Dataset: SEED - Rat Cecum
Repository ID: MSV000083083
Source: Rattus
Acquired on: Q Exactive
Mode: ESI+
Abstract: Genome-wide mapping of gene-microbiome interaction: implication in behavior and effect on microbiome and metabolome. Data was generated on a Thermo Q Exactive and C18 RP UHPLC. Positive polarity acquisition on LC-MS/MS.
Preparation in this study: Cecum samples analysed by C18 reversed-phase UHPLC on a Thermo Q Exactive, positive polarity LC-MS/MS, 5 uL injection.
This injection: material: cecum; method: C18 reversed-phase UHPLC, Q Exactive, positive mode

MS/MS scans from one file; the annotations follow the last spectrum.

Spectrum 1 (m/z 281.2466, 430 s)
55.0546:8[C4H7+] 57.0701:54[C4H9+] 67.0186:5[C4H3O+] 67.0544:48[C5H7+] 69.0700:24[C5H9+] 71.0492:6[C4H7O+] 71.0856:49[C5H11+] 79.0541:21[C6H7+] 81.0698:100[C6H9+] 83.0855:22[C6H11+] 85.0645:11[C5H9O+] 91.0541:10[C7H7+] 93.0699:7[C7H9+] 95.0853:33[C7H11+] 97.1011:13[C7H13+] 107.0854:37[C8H11+] 109.1011:22[C8H13+] 119.0850:8[C9H11+] 121.1010:7[C9H13+] 123.1166:38[C9H15+] 133.1009:24[C10H13+] 135.1165:7[C10H15+] 141.1270:34[C9H17O+] 245.2263:10[C18H29+ (loss of 2 H2O)] 281.2430:10
Spectrum 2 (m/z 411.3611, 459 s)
69.0702:8[C5H9+] 81.0699:28[C6H9+] 83.0856:7[C6H11+] 93.0697:20[C7H9+] 95.0852:89[C7H11+] 95.1056:4 105.0697:10[C8H9+] 107.0852:47[C8H11+] 109.1008:36[C8H13+] 119.0852:9[C9H11+] 121.1009:47[C9H13+] 123.1165:19[C9H15+] 133.1008:17[C10H13+] 135.1167:22[C10H15+] 137.1316:5[C10H17+] 147.1168:9[C11H15+] 149.1321:58[C11H17+] 159.1162:5[C12H15+] 161.1320:19[C12H17+] 163.1480:76[C12H19+] 173.1318:6[C13H17+] 175.1480:28[C13H19+] 177.1632:49[C13H21+] 179.1424:6[C12H19O+] 187.1476:27[C14H19+] 189.1634:42[C14H21+] 191.1790:29[C14H23+] 201.1634:5[C15H21+] 203.1789:38[C15H23+] 215.1809:6 217.1946:11[C16H25+] 231.2098:10[C17H27+] 233.1878:5 352.8934:6 393.3528:17 411.3608:100[C29H47O+ precursor]
Spectrum 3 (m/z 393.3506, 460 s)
67.0543:4[C5H7+] 69.0701:4[C5H9+] 81.0698:17[C6H9+] 83.0856:3[C6H11+] 93.0696:4[C7H9+] 95.0851:25[C7H11+] 105.0696:3[C8H9+] 107.0853:13[C8H11+] 109.1009:19[C8H13+] 119.0853:6[C9H11+] 121.1008:6[C9H13+] 123.1164:6[C9H15+] 133.1010:12[C10H13+] 135.1167:7[C10H15+] 137.1322:11[C10H17+] 145.1009:17[C11H13+] 147.1164:5[C11H15+] 149.1318:21[C11H17+] 159.1163:36[C12H15+] 160.1203:3 161.1321:5[C12H17+] 163.1481:25[C12H19+] 173.1323:5[C13H17+] 175.1480:11[C13H19+] 177.1633:12[C13H21+] 187.1475:23[C14H19+] 189.1635:10[C14H21+] 191.1798:4[C14H23+] 201.1630:14[C15H21+] 203.1787:17[C15H23+] 215.1792:11[C16H23+] 217.1970:5 243.2103:6[C18H27+] 252.1210:3 255.2097:6[C19H27+] 393.3506:100[C29H45+ precursor]
Spectrum 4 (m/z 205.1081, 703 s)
113.9634:58 121.0756:4[C7H9N2+ (loss of C3H4N2O)] 123.0553:7[C6H7N2O+ (loss of C4H6N2)] 131.9739:17 134.0956:4[C9H12N+ (loss of CHN3O)] 135.0911:6[C8H11N2+ (loss of C2H2N2O)] 136.0862:4[C7H10N3+ (loss of C3H3NO)] 146.0716:4[C8H8N3+ (loss of C2H5NO)] 160.0864:5[C9H10N3+ (loss of CH3NO)] 162.1028:8[C9H12N3+ (loss of HNCO)] 162.1273:20 163.0611:7[C7H7N4O+ (loss of C3H6)] 163.0974:87[C8H11N4+ (loss of C2H2O)] 164.0814:30[C8H10N3O+ (loss of C2H3N)] 177.0770:4[C8H9N4O+ (loss of C2H4)] 177.1139:4 187.0974:6[C10H11N4+ (loss of H2O)] 188.0818:22[C10H10N3O+ (loss of NH3)] 205.1085:100[C10H13N4O+ precursor]
Spectrum 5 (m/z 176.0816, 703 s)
67.0291:2[C3H3N2+] 68.9425:1 89.0594:3 93.0445:12[C5H5N2+ (loss of C4H5NO)] 94.0285:2[C5H4NO+ (loss of C4H6N2)] 94.0399:5[C4H4N3+ (loss of C5H6O)] 94.0648:2[C6H8N+ (loss of C3H2N2O)] 107.0600:2[C6H7N2+ (loss of C3H3NO)] 108.0551:2[C5H6N3+ (loss of C4H4O)] 122.0833:2[C7H10N2+•] 133.0754:3[C8H9N2+ (loss of HNCO)] 134.0708:16[C7H8N3+ (loss of C2H2O)] 134.0961:13 135.0545:8[C7H7N2O+ (loss of C2H3N)] 135.0659:10 135.0912:11 136.0196:1 136.0501:3[C6H6N3O+ (loss of C3H4)] 136.0752:2[C8H10NO+ (loss of CN2)] 136.0866:1 136.0993:11 147.0904:1 148.0755:1 148.0861:8[C8H10N3+ (loss of CO)] 149.0710:2[C8H9N2O+ (loss of HCN)] 149.0815:2 149.1068:5 158.0710:6[C9H8N3+ (loss of H2O)] 159.0544:2[C9H7N2O+ (loss of NH3)] 159.0662:3 159.0912:1 176.0810:100[C9H10N3O+ precursor]
Spectrum 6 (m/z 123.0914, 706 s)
72.9372:2 82.0651:3[C5H8N+ (loss of C2H3N)] 83.0603:3[C4H7N2+ (loss of C3H4)] 107.0603:1[C6H7N2+ (loss of CH4)] 107.0724:1[C7H9N+•] 123.0914:100[C7H11N2+ precursor]
Spectrum 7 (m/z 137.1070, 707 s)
54.0342:1[C3H4N+ (loss of C5H9N)] 56.0498:1[C3H6N+ (loss of C5H7N)] 68.0496:1[C4H6N+ (loss of C4H7N)] 69.0449:1[C3H5N2+ (loss of C5H8)] 70.9418:1 94.0649:1[C6H8N+ (loss of C2H5N)] 95.0602:4[C5H7N2+ (loss of C3H6)] 96.0441:1 96.0551:1 96.0679:1 96.0806:2[C6H10N+ (loss of C2H3N)] 97.0395:1 97.0759:1[C5H9N2+ (loss of C3H4)] 109.0758:4[C6H9N2+ (loss of C2H4)] 110.0597:1 110.0710:1 110.0790:1 110.0962:1[C7H12N+ (loss of HCN)] 119.0602:2 120.0552:1 120.0807:1[C8H10N+ (loss of NH3)] 121.0883:3[C8H11N+•] 122.0835:2[C7H10N2+•] 122.0918:1 137.1068:100[C8H13N2+ precursor]
Spectrum 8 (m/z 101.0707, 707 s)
59.0607:100[C2H7N2+ (loss of C2H2O)] 60.0447:12[C2H6NO+ (loss of C2H3N)] 84.0443:14[C4H6NO+ (loss of NH3)] 101.0707:20[C4H9N2O+ precursor]
Spectrum 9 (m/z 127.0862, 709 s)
57.9352:30 58.0655:10[C3H8N+ (loss of C3H3NO)] 59.0607:69[C2H7N2+ (loss of C4H4O)] 59.9306:7 68.0497:18[C4H6N+ (loss of C2H5NO)] 69.0336:25[C4H5O+ (loss of C2H6N2)] 69.0702:7[C5H9+ (loss of CH2N2O)] 82.0651:7[C5H8N+ (loss of CH3NO)] 84.0445:4[C4H6NO+ (loss of C2H5N)] 84.0557:5 84.0808:4[C5H10N+ (loss of HNCO)] 85.0397:5[C3H5N2O+ (loss of C3H6)] 85.0510:6 85.0760:42[C4H9N2+ (loss of C2H2O)] 86.0599:16[C4H8NO+ (loss of C2H3N)] 86.0963:7 86.9413:6 99.0914:10[C5H11N2+ (loss of CO)] 104.9516:4 109.0759:8[C6H9N2+ (loss of H2O)] 110.0597:5[C6H8NO+ (loss of NH3)] 110.0963:4 116.9715:32 117.9593:6 118.9671:20 127.0865:100[C6H11N2O+ precursor]

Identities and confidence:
1 (281.2466): Ion formula C18H33O2+; adduct and structure open. Likely class: Fatty Acyls. (p = 1.00)
2 (411.3611): Ion formula C29H47O+; adduct and structure open. (p = 1.00)
3 (393.3506): Ion formula C29H45+; adduct and structure open. (p = 1.00) Possibly an in-source product of 2.
4 (205.1081): Ion formula C10H13N4O+; adduct and structure open. This ion alone may not settle the call.
5 (176.0816): Ion formula C9H10N3O+; adduct and structure open.
6 (123.0914): Ion formula C7H11N2+; adduct and structure open. (p = 1.00)
7 (137.1070): Ion formula C8H13N2+; adduct and structure open. Likely class: Diazines. (p = 1.00)
8 (101.0707): Ion C4H9N2O+, likely [M+H]+ of C4H8N2O; structure open. Likely class: Carboxylic acids and derivatives. (p = 0.91)
9 (127.0862): Ion C6H11N2O+, likely [M+H]+ of C6H10N2O; structure open. (p = 0.90).
Ranked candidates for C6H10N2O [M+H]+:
- 2,4-dimethyl-4,5-dihydro-1H-pyrimidin-6-one, CC1=NC(C)CC(=O)N1 (45%)
- 2-methyl-1,4,5,6-tetrahydro-1,3-diazepin-7-one, CC1=NCCCC(=O)N1 (6%)
- not listed (49%)
